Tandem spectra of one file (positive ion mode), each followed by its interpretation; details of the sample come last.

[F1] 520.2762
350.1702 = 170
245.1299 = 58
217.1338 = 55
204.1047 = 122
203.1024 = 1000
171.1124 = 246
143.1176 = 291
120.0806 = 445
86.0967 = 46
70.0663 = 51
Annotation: Ion C25H38N5O7+, likely [M+H]+ of C25H37N5O7; structure open. Confidence 0.99. tR 3.0 min.
Peaks:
86.0967 C5H12N+
143.1176 C7H15N2O+
171.1124 C8H15N2O2+
203.1024 C8H15N2O4+
217.1338 C13H17N2O+
350.1702 C17H24N3O5+

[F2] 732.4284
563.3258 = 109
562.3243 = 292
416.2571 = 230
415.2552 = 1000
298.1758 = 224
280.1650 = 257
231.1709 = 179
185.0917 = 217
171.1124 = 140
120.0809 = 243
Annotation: Ion C36H58N7O9+, likely [M+H]+ of C36H57N7O9; structure open. Confidence 0.92. tR 4.0 min.
Peaks:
171.1124 C8H15N2O2+
185.0917 C8H13N2O3+
231.1709 C11H23N2O3+
280.1650 C14H22N3O3+
415.2552 C19H35N4O6+

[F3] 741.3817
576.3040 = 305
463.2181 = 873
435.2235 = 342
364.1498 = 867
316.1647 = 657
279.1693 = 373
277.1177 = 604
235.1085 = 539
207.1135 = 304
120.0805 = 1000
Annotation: Ion C37H53N6O10+, likely [M+H]+ of C37H52N6O10; structure open. Confidence 0.97. tR 4.3 min.
Peaks:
207.1135 C11H15N2O2+
235.1085 C12H15N2O3+
277.1177 C14H17N2O4+
279.1693 C15H23N2O3+
316.1647 C17H22N3O3+
364.1498 C17H22N3O6+
463.2181 C22H31N4O7+
Possible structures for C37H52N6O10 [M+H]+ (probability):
CCC(C)C(NC(=O)C(CCC(=O)O)NC(=O)C(Cc1ccccc1)NC(=O)C(CO)NC(=O)C(N)C(C)C)C(=O)NC(Cc1ccccc1)C(=O)O (in silico) (0.09)
CC(C)CC(NC(=O)C(CCC(=O)O)NC(=O)C(Cc1ccccc1)NC(=O)C(CO)NC(=O)C(N)C(C)C)C(=O)NC(Cc1ccccc1)C(=O)O (in silico) (0.03)
something else (0.88)

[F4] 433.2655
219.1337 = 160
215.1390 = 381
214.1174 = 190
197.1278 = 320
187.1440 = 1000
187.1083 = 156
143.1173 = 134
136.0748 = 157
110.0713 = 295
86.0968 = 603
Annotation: Ion C19H37N4O7+, likely [M+H]+ of C19H36N4O7; structure open. Confidence 0.90. tR 2.6 min.
Peaks:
86.0968 C5H12N+
110.0713 C5H8N3+
143.1173 C7H15N2O+
187.1083 C8H15N2O3+
187.1440 C9H19N2O2+
197.1278 C10H17N2O2+
214.1174 C9H16N3O3+
215.1390 C10H19N2O3+
219.1337 C9H19N2O4+

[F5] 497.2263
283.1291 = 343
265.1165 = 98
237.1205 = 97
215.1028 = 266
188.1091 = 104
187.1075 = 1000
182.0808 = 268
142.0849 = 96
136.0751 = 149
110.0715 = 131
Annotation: Ion C22H33N4O9+, likely [M+H]+ of C22H32N4O9; structure open. Confidence 0.93. tR 2.2 min.
Peaks:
110.0715 C5H8N3+
182.0808 C9H12NO3+
187.1075 C8H15N2O3+
215.1028 C9H15N2O4+
283.1291 C13H19N2O5+
Possible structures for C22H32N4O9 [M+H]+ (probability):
CC(C)C(NC(=O)C(N)CC(=O)O)C(=O)NC(C(=O)NC(Cc1ccc(O)cc1)C(=O)O)C(C)O (in silico) (0.16)
something else (0.84)

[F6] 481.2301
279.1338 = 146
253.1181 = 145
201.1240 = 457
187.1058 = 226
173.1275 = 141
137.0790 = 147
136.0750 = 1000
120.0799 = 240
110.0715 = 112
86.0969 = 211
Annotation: Ion C22H33N4O8+, likely [M+H]+ of C22H32N4O8; structure open. Class: Polypeptides. Confidence 0.93. tR 2.6 min.
Peaks:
86.0969 C5H12N+
110.0715 C5H8N3+
173.1275 C8H17N2O2+
201.1240 C9H17N2O3+
253.1181 C12H17N2O4+
279.1338 C14H19N2O4+
Possible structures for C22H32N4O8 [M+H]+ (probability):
CC(C)CC(NC(=O)C(N)CC(=O)O)C(=O)NC(Cc1ccc(O)cc1)C(=O)NC(C)C(=O)O (in silico) (0.07)
CCC(C)C(NC(=O)C(N)CC(=O)O)C(=O)NC(Cc1ccc(O)cc1)C(=O)NC(C)C(=O)O (in silico) (0.06)
something else (0.87)

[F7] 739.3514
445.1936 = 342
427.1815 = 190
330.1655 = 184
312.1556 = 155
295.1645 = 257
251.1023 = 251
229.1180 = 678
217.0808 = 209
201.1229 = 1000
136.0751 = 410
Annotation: Ion C33H51N6O13+, likely [M+H]+ of C33H50N6O13; structure open. Class: Polypeptides. Confidence 0.98. tR 3.7 min.
Peaks:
201.1229 C9H17N2O3+
217.0808 C8H13N2O5+
229.1180 C10H17N2O4+
251.1023 C12H15N2O4+
295.1645 C15H23N2O4+
312.1556 C14H22N3O5+
330.1655 C14H24N3O6+
445.1936 C18H29N4O9+

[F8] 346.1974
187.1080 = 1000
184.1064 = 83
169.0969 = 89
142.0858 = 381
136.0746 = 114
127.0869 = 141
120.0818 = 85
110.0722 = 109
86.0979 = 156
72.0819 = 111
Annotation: Ion C15H28N3O6+, likely [M+H]+ of C15H27N3O6; structure open. Confidence 0.97. tR 2.6 min.
Peaks:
127.0869 C6H11N2O+
142.0858 C7H12NO2+
169.0969 C8H13N2O2+
187.1080 C8H15N2O3+

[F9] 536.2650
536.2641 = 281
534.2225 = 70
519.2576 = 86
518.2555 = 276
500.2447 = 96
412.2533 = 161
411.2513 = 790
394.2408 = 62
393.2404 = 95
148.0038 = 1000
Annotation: Level 3: C26H43NO7S | [M+Na]+ | O=C1CCC2(C)C(C1)CC(O)C1C2CC(O)C2(C)C(C(C)CCC(=O)NCCS(=O)(=O)O)CCC12 or isomer. tR 4.1 min.
Peaks:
148.0038 C2H7NNaO3S+
394.2408 C22H36NO3S+
411.2513 C24H36NaO4+
518.2555 C26H41NNaO6S+
536.2641 precursor

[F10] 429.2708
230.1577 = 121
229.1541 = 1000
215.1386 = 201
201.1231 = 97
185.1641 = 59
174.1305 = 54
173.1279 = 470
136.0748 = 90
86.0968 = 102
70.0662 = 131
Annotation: Ion C20H37N4O6+, likely [M+H]+ of C20H36N4O6; structure open. Confidence 0.98. tR 2.9 min.
Peaks:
86.0968 C5H12N+
173.1279 C8H17N2O2+
185.1641 C10H21N2O+
201.1231 C9H17N2O3+
215.1386 C10H19N2O3+
229.1541 C11H21N2O3+

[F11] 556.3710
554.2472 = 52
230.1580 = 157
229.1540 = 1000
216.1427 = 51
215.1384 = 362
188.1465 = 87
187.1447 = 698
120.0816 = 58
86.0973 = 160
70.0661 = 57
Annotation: Ion C27H50N5O7+, likely [M+H]+ of C27H49N5O7; structure open. Class: Polypeptides. Confidence 0.98. tR 3.9 min.
Peaks:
86.0973 C5H12N+
187.1447 C9H19N2O2+
215.1384 C10H19N2O3+
229.1540 C11H21N2O3+

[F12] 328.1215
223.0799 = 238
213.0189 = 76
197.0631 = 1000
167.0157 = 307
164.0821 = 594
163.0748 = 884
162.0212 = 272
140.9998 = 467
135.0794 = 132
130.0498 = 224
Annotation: Ion C15H22NO5S+, likely [M+H]+ of C15H21NO5S; structure open. Class: Carboxylic acids and derivatives. Confidence 0.98. tR 3.7 min.
Peaks:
130.0498 C5H8NO3+
135.0794 C9H11O+
140.9998 C6H5O2S+
162.0212 C5H8NO3S+
163.0748 C10H11O2+
164.0821 C10H12O2+•
167.0157 C8H7O2S+
197.0631 C10H13O2S+

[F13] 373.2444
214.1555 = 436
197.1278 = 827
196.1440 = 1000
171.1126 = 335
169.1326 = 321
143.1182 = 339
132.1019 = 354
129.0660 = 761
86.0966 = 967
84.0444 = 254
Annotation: Ion C17H33N4O5+, likely [M+H]+ of C17H32N4O5; structure open. Confidence 0.98. tR 2.9 min.
Peaks:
84.0444 C4H6NO+
86.0966 C5H12N+
129.0660 C5H9N2O2+
132.1019 C6H14NO2+
143.1182 C7H15N2O+
169.1326 C9H17N2O+
171.1126 C8H15N2O2+
196.1440 C10H18N3O+
197.1278 C10H17N2O2+
214.1555 C10H20N3O2+

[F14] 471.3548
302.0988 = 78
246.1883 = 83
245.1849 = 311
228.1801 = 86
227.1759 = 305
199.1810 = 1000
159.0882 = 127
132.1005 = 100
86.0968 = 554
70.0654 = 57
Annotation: Ion C24H47N4O5+, likely [M+H]+ of C24H46N4O5; structure open. Confidence 0.97. tR 4.2 min.
Peaks:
70.0654 C4H8N+
86.0968 C5H12N+
159.0882 C5H11N4O2+
199.1810 C11H23N2O+
227.1759 C12H23N2O2+
245.1849 C12H25N2O3+

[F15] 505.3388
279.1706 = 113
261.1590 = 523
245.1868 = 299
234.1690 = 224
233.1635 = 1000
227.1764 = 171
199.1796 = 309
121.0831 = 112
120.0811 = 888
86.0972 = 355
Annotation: Ion C27H45N4O5+, likely [M+H]+ of C27H44N4O5; structure open. Confidence 0.98. tR 4.2 min.
Peaks:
86.0972 C5H12N+
199.1796 C11H23N2O+
233.1635 C14H21N2O+
245.1868 C12H25N2O3+
261.1590 C15H21N2O2+
279.1706 C15H23N2O3+

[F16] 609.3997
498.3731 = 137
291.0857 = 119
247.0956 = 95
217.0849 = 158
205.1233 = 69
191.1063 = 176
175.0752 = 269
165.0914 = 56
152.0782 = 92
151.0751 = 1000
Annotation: Ion C34H57O9+, likely [M+H]+ of C34H56O9; structure open. Class: Prenol lipids. Confidence 0.91. tR 7.3 min.
Peaks:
151.0751 C9H11O2+
165.0914 C10H13O2+
175.0752 C11H11O2+
191.1063 C12H15O2+
217.0849 C13H13O3+
247.0956 C14H15O4+
291.0857 C15H15O6+

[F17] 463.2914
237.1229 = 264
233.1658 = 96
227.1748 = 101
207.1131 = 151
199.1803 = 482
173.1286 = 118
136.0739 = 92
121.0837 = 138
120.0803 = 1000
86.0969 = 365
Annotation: Ion C24H39N4O5+, likely [M+H]+ of C24H38N4O5; structure open. Class: Polypeptides. Confidence 0.96. tR 3.6 min.
Peaks:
86.0969 C5H12N+
173.1286 C8H17N2O2+
199.1803 C11H23N2O+
207.1131 C11H15N2O2+
227.1748 C12H23N2O2+
233.1658 C14H21N2O+
237.1229 C12H17N2O3+

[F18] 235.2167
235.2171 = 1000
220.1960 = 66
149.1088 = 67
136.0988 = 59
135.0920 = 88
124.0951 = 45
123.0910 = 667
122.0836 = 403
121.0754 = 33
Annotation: Ion C15H27N2+, likely [M+H]+ of C15H26N2; structure open. Confidence 0.93. tR 7.5 min.
Peaks:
121.0754 C7H9N2+
122.0836 C7H10N2+•
123.0910 C7H11N2+
135.0920 C8H11N2+
235.2171 precursor

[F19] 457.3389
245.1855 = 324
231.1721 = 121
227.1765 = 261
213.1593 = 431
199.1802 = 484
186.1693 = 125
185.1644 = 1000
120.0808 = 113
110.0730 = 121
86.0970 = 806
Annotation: Ion C23H45N4O5+, likely [M+H]+ of C23H44N4O5; structure open. Confidence 0.98. tR 3.8 min.
Peaks:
86.0970 C5H12N+
185.1644 C10H21N2O+
199.1802 C11H23N2O+
213.1593 C11H21N2O2+
231.1721 C14H21N3+•
245.1855 C12H25N2O3+

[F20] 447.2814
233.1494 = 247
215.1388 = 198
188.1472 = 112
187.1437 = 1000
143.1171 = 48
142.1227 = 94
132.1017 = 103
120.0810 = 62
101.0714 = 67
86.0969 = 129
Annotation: Ion C20H39N4O7+, likely [M+H]+ of C20H38N4O7; structure open. Confidence 0.96. tR 3.2 min.
Peaks:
86.0969 C5H12N+
101.0714 C4H9N2O+
132.1017 C6H14NO2+
142.1227 C8H16NO+
143.1171 C7H15N2O+
187.1437 C9H19N2O2+
215.1388 C10H19N2O3+
233.1494 C10H21N2O4+

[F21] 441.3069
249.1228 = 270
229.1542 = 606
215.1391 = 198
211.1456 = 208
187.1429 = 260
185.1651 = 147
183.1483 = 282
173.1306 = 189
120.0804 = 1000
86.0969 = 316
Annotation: Ion C22H41N4O5+, likely [M+H]+ of C22H40N4O5; structure open. Confidence 0.93. tR 3.4 min.
Peaks:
86.0969 C5H12N+
183.1483 C10H19N2O+
185.1651 C10H21N2O+
187.1429 C9H19N2O2+
215.1391 C10H19N2O3+
229.1542 C11H21N2O3+

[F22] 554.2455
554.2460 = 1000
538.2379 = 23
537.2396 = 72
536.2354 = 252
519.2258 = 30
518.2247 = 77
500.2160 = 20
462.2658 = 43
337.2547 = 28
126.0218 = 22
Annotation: Ion C27H34FN7O3P+; neutral C27H33FN7O3P, RDBE 15; structure open. tR 3.9 min.

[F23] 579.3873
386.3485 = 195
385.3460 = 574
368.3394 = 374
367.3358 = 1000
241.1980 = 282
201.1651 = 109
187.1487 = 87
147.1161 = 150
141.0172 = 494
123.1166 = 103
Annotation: The ion is C33H55O8+. Class: Steroids and steroid derivatives. Confidence 0.99. tR 6.8 min.
Peaks:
123.1166 C9H15+
141.0172 C6H5O4+
147.1161 C11H15+
187.1487 C14H19+
367.3358 C27H43+
385.3460 C27H45O+

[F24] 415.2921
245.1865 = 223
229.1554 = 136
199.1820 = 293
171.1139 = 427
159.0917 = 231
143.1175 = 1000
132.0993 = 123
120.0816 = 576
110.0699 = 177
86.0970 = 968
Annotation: Ion C20H39N4O5+, likely [M+H]+ of C20H38N4O5; structure open. Confidence 0.95. tR 3.7 min.
Peaks:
86.0970 C5H12N+
143.1175 C7H15N2O+
159.0917 C10H11N2+
229.1554 C11H21N2O3+
245.1865 C12H25N2O3+

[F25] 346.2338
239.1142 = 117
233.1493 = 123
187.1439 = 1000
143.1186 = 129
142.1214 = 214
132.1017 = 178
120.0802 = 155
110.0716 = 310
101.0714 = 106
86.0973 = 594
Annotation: Ion C16H32N3O5+, likely [M+H]+ of C16H31N3O5; structure open. Confidence 0.91. tR 3.1 min.
Peaks:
86.0973 C5H12N+
101.0714 C4H9N2O+
110.0716 C5H8N3+
132.1017 C6H14NO2+
143.1186 C7H15N2O+
187.1439 C9H19N2O2+
233.1493 C10H21N2O4+

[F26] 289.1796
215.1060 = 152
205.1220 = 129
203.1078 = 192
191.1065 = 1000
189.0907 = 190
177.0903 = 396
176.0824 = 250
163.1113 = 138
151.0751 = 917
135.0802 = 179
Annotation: The ion is C18H25O3+. Confidence 1.00. tR 4.6 min.
Peaks:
135.0802 C9H11O+
151.0751 C9H11O2+
163.1113 C11H15O+
176.0824 C11H12O2+•
177.0903 C11H13O2+
189.0907 C12H13O2+
191.1065 C12H15O2+
205.1220 C13H17O2+
215.1060 C14H15O2+

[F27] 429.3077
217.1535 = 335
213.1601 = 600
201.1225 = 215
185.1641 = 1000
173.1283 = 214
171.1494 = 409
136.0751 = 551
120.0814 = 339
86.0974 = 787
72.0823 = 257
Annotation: Ion C21H41N4O5+, likely [M+H]+ of C21H40N4O5; structure open. Confidence 0.97. tR 3.3 min.
Peaks:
171.1494 C9H19N2O+
173.1283 C8H17N2O2+
185.1641 C10H21N2O+
201.1225 C9H17N2O3+
213.1601 C11H21N2O2+
217.1535 C10H21N2O3+

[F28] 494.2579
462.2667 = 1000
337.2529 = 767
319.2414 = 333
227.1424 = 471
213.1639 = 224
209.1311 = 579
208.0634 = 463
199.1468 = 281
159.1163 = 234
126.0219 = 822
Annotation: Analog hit: Taurocholic acid | CC(CCC(=O)NCCS(=O)(=O)O)C1CCC2C3C(O)CC4CC(O)CCC4(C)C3CC(O)C12C | [M+H-H2O]+ | delta -4.0313 | -H4. Ion formula C26H40NO6S+. The link is tentative. tR 4.3 min.
Peaks:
126.0219 C2H8NO3S+
159.1163 C12H15+
208.0634 C7H14NO4S+
209.1311 C16H17+
213.1639 C16H21+
227.1424 C16H19O+
319.2414 C24H31+
337.2529 C24H33O+

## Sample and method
Species: Mus musculus
Acquired on: impact
Study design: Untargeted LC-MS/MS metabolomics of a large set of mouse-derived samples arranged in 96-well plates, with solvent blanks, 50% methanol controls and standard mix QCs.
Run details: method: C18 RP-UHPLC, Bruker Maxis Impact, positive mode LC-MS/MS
Keywords: GNPS, Metabolomics, mus musculus
MassIVE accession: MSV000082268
